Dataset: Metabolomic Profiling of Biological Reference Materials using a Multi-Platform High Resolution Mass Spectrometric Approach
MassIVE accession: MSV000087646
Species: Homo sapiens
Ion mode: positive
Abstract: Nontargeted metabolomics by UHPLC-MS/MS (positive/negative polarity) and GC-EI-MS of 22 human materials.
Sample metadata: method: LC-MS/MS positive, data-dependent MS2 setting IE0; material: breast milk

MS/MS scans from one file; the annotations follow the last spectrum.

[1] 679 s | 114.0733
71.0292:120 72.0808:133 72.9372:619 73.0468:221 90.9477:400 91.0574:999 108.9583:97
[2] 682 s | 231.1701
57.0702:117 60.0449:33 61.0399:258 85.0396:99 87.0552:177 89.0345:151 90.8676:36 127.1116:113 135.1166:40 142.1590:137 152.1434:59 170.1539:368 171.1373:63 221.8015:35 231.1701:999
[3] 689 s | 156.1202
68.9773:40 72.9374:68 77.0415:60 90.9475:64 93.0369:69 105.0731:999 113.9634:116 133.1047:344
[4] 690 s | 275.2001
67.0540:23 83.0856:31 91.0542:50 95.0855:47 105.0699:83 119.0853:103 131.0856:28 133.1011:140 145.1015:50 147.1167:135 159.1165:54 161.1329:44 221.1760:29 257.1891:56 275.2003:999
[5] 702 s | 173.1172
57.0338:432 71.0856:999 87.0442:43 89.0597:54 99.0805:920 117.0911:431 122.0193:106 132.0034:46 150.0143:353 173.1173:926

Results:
1 (114.0733): Unassigned.
2 (231.1701): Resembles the [M+NH4]+ spectrum of prima-1 (O=C1C2CCN(CC2)C1(CO)CO, m/z 203.1390); the precursor differs by +C2H4. Likely C11H19NO3, observed as [M+NH4]+. The scaffold is a hypothesis.
Peaks:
  m/z 60.0449 C2H6NO+
  m/z 85.0396 C3H5N2O+
  m/z 87.0552 C3H7N2O+
  m/z 89.0345 C2H5N2O2+
  m/z 127.1116 C8H15O+
  m/z 135.1166 C10H15+
  m/z 142.1590 C9H20N+
  m/z 152.1434 C10H18N+
  m/z 170.1539 C10H20NO+
  m/z 171.1373 C10H19O2+
  m/z 231.1701 C11H23N2O3+ (precursor)
3 (156.1202): Unknown.
4 (275.2001): The ion is C18H27O2+. Likely class: Fatty Acyls. Estimated probability 1.00.
Peaks:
  m/z 67.0540 C5H7+
  m/z 83.0856 C6H11+
  m/z 91.0542 C7H7+
  m/z 95.0855 C7H11+
  m/z 105.0699 C8H9+
  m/z 119.0853 C9H11+
  m/z 131.0856 C10H11+
  m/z 133.1011 C10H13+
  m/z 145.1015 C11H13+
  m/z 147.1167 C11H15+
  m/z 159.1165 C12H15+
  m/z 161.1329 C12H17+
  m/z 257.1891 C18H25O+
  m/z 275.2003 C18H27O2+ (precursor)
5 (173.1172): The ion is C9H17O3+.
Peaks:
  m/z 57.0338 C3H5O+
  m/z 71.0856 C5H11+
  m/z 87.0442 C4H7O2+
  m/z 89.0597 C4H9O2+
  m/z 99.0805 C6H11O+
  m/z 117.0911 C6H13O2+
  m/z 173.1173 C9H17O3+ (precursor)
Possible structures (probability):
  [(2R)-2,3-dihydroxypropyl] hexanoate, CCCCCC(=O)OCC(O)CO as [M+H-H2O]+ (28%)
  oxiran-2-ylmethyl hexanoate, CCCCCC(=O)OCC1CO1 as [M+H]+ (7%)
  something else (65%)
